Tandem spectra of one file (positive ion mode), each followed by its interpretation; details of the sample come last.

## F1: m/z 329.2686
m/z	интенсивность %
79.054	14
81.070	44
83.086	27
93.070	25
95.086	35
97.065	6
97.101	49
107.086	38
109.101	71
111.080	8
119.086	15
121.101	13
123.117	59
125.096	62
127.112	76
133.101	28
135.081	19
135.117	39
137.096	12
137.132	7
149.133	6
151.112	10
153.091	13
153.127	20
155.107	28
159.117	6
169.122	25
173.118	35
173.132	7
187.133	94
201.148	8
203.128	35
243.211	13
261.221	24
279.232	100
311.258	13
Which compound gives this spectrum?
Likely formula C19H36O4 ([M+H]+, ion C19H37O4+). (p = 0.96). Eluted at 10.3 min.
Peak assignments: 311.258: C19H35O3+ loss of H2O; 279.232: C18H31O2+ loss of CH6O2; 261.221: C18H29O+ loss of CH8O3; 243.211: C18H27+ loss of CH10O4; 203.128: C10H19O4+; 201.148: C11H21O3+; 187.133: C10H19O3+; 173.132: C13H17+; 173.118: C9H17O3+; 169.122: C10H17O2+; 159.117: C12H15+; 155.107: C9H15O2+; 153.127: C10H17O+; 153.091: C9H13O2+; 151.112: C10H15O+; 149.133: C11H17+; 137.132: C10H17+; 137.096: C9H13O+; 135.117: C10H15+; 135.081: C9H11O+; 133.101: C10H13+; 127.112: C8H15O+; 125.096: C8H13O+; 123.117: C9H15+; 119.086: C9H11+; 111.080: C7H11O+; 109.101: C8H13+; 107.086: C8H11+; 97.101: C7H13+; 97.065: C6H9O+; 95.086: C7H11+; 93.070: C7H9+; 83.086: C6H11+; 81.070: C6H9+; 79.054: C6H7+

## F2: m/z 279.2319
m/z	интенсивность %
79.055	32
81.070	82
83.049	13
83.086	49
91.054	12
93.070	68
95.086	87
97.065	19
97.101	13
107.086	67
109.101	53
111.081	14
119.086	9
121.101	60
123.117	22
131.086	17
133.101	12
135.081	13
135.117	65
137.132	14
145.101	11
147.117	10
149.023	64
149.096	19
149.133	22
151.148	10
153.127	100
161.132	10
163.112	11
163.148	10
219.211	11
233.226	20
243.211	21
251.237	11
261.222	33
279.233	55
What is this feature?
Ion formula C18H31O2+; adduct and structure open. Likely class: Fatty Acyls. May be an in-source fragment. (p = 1.00) Co-elutes with F1, which gives this ion as a fragment: possibly formed in the source. Eluted at 10.3 min.
Peak assignments: 279.233: precursor; 261.222: C18H29O+ loss of H2O; 251.237: C17H31O+ loss of CO; 243.211: C18H27+ loss of 2 H2O; 233.226: C17H29+ loss of CH2O2; 219.211: C16H27+ loss of C2H4O2; 163.148: C12H19+; 163.112: C11H15O+; 161.132: C12H17+; 153.127: C10H17O+; 151.148: C11H19+; 149.133: C11H17+; 149.096: C10H13O+; 147.117: C11H15+; 145.101: C11H13+; 137.132: C10H17+; 135.117: C10H15+; 135.081: C9H11O+; 133.101: C10H13+; 131.086: C10H11+; 123.117: C9H15+; 119.086: C9H11+; 111.081: C7H11O+; 109.101: C8H13+; 107.086: C8H11+; 97.101: C7H13+; 97.065: C6H9O+; 95.086: C7H11+; 93.070: C7H9+; 91.054: C7H7+; 83.086: C6H11+; 83.049: C5H7O+; 81.070: C6H9+; 79.055: C6H7+

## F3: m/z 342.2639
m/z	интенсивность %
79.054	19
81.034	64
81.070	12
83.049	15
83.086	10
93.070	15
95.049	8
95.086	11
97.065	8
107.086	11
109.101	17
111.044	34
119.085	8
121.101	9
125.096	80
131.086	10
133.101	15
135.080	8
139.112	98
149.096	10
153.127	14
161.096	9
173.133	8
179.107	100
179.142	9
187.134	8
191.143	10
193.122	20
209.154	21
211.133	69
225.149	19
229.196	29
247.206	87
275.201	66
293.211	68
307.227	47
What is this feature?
Ion formula C19H36NO4+; adduct and structure open. (p = 0.99). Eluted at 10.3 min.
Peak assignments: 307.227: C19H31O3+ loss of H2O + NH3; 293.211: C18H29O3+ loss of CH7NO; 275.201: C18H27O2+ loss of CH9NO2; 247.206: C17H27O+ loss of C2H9NO3; 229.196: C17H25+; 225.149: C13H21O3+; 211.133: C12H19O3+; 209.154: C13H21O2+; 187.134: C10H19O3+; 179.107: C11H15O2+; 173.133: C13H17+; 161.096: C11H13O+; 153.127: C10H17O+; 149.096: C10H13O+; 139.112: C9H15O+; 135.080: C9H11O+; 133.101: C10H13+; 131.086: C10H11+; 125.096: C8H13O+; 119.085: C9H11+; 111.044: C6H7O2+; 109.101: C8H13+; 107.086: C8H11+; 97.065: C6H9O+; 95.086: C7H11+; 95.049: C6H7O+; 93.070: C7H9+; 83.086: C6H11+; 83.049: C5H7O+; 81.070: C6H9+; 81.034: C5H5O+; 79.054: C6H7+

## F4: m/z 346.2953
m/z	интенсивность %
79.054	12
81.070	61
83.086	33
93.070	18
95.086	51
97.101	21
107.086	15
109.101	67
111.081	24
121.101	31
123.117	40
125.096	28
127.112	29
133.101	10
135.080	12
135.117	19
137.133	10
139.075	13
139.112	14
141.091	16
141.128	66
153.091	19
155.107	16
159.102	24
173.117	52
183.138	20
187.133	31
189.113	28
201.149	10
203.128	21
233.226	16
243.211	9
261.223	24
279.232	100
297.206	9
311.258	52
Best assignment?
Likely formula C19H36O4 ([M+NH4]+, ion C19H40NO4+). (p = 0.90). Eluted at 10.3 min.
Peak assignments: 311.258: C19H35O3+ loss of H2O + NH3; 279.232: C18H31O2+ loss of CH9NO2; 261.223: C18H29O+ loss of CH11NO3; 243.211: C18H27+; 233.226: C17H29+; 203.128: C10H19O4+; 201.149: C11H21O3+; 189.113: C9H17O4+; 187.133: C10H19O3+; 183.138: C11H19O2+; 173.117: C9H17O3+; 159.102: C8H15O3+; 155.107: C9H15O2+; 153.091: C9H13O2+; 141.128: C9H17O+; 141.091: C8H13O2+; 139.112: C9H15O+; 139.075: C8H11O2+; 137.133: C10H17+; 135.117: C10H15+; 135.080: C9H11O+; 133.101: C10H13+; 127.112: C8H15O+; 125.096: C8H13O+; 123.117: C9H15+; 111.081: C7H11O+; 109.101: C8H13+; 107.086: C8H11+; 97.101: C7H13+; 95.086: C7H11+; 93.070: C7H9+; 83.086: C6H11+; 81.070: C6H9+; 79.054: C6H7+

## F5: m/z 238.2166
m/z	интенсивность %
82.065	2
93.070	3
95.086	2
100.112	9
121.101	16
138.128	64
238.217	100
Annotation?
Likely formula C15H27NO ([M+H]+, ion C15H28NO+). (p = 0.89). Eluted at 10.3 min.
Peak assignments: 238.217: precursor; 138.128: C9H16N+; 100.112: C6H14N+; 93.070: C7H9+

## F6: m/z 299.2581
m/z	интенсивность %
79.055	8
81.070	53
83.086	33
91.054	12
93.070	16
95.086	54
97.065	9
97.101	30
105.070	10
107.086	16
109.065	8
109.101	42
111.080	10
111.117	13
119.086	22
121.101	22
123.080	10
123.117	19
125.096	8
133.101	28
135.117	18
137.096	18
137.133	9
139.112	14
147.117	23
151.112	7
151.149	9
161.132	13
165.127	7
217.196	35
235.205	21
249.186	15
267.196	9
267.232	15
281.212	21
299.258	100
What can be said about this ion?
Ion formula C18H35O3+; adduct and structure open. Likely class: Fatty Acyls. (p = 1.00). Eluted at 10.4 min.
Peak assignments: 299.258: precursor; 267.232: C17H31O2+ loss of CH4O; 235.205: C16H27O+ loss of C2H8O2; 217.196: C16H25+ loss of C2H10O3; 161.132: C12H17+; 151.149: C11H19+; 151.112: C10H15O+; 147.117: C11H15+; 139.112: C9H15O+; 137.133: C10H17+; 137.096: C9H13O+; 135.117: C10H15+; 133.101: C10H13+; 125.096: C8H13O+; 123.117: C9H15+; 123.080: C8H11O+; 119.086: C9H11+; 111.117: C8H15+; 111.080: C7H11O+; 109.101: C8H13+; 109.065: C7H9O+; 107.086: C8H11+; 105.070: C8H9+; 97.101: C7H13+; 97.065: C6H9O+; 95.086: C7H11+; 93.070: C7H9+; 91.054: C7H7+; 83.086: C6H11+; 81.070: C6H9+; 79.055: C6H7+

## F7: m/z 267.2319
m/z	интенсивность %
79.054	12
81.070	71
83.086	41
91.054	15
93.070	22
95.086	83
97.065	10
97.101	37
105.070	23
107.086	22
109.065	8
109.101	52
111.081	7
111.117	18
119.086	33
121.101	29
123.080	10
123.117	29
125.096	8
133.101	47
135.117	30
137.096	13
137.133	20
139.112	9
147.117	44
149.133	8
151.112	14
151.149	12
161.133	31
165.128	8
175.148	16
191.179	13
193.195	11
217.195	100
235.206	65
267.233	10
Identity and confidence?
Ion formula C17H31O2+; adduct and structure open. (p = 1.00). Eluted at 10.4 min.
Peak assignments: 267.233: precursor; 235.206: C16H27O+ loss of CH4O; 217.195: C16H25+ loss of CH6O2; 193.195: C14H25+ loss of C3H6O2; 191.179: C14H23+ loss of C3H8O2; 165.128: C11H17O+; 151.149: C11H19+; 151.112: C10H15O+; 149.133: C11H17+; 139.112: C9H15O+; 137.133: C10H17+; 137.096: C9H13O+; 135.117: C10H15+; 133.101: C10H13+; 125.096: C8H13O+; 123.117: C9H15+; 123.080: C8H11O+; 119.086: C9H11+; 111.117: C8H15+; 111.081: C7H11O+; 109.101: C8H13+; 109.065: C7H9O+; 107.086: C8H11+; 105.070: C8H9+; 97.101: C7H13+; 97.065: C6H9O+; 95.086: C7H11+; 93.070: C7H9+; 91.054: C7H7+; 83.086: C6H11+; 81.070: C6H9+; 79.054: C6H7+

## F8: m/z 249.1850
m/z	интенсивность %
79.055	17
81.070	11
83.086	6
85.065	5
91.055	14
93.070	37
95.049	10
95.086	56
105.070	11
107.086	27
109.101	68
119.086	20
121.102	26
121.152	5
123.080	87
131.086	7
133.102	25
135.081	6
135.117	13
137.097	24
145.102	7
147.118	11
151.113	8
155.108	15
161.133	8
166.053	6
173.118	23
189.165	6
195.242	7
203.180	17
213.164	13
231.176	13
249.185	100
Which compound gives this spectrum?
Ion formula C16H25O2+; adduct and structure open. May be an in-source fragment. (p = 1.00) Possibly an in-source product of F6. Eluted at 10.4 min.
Peak assignments: 249.185: precursor; 213.164: C16H21+ loss of 2 H2O; 203.180: C15H23+ loss of CH2O2; 189.165: C14H21+ loss of C2H4O2; 161.133: C12H17+ loss of C4H8O2; 155.108: C9H15O2+ loss of C7H10; 147.118: C11H15+; 145.102: C11H13+; 137.097: C9H13O+; 135.117: C10H15+; 135.081: C9H11O+; 133.102: C10H13+; 131.086: C10H11+; 123.080: C8H11O+; 119.086: C9H11+; 109.101: C8H13+; 107.086: C8H11+; 105.070: C8H9+; 95.086: C7H11+; 95.049: C6H7O+; 93.070: C7H9+; 91.055: C7H7+; 85.065: C5H9O+; 83.086: C6H11+; 81.070: C6H9+; 79.055: C6H7+

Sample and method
Instrument: Q Exactive
Preparation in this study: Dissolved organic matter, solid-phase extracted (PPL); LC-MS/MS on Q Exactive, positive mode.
Method: Q Exactive, positive mode, MS2
Material: dissolved organic matter
Data set: DOM Interlab-LCMS Lab1
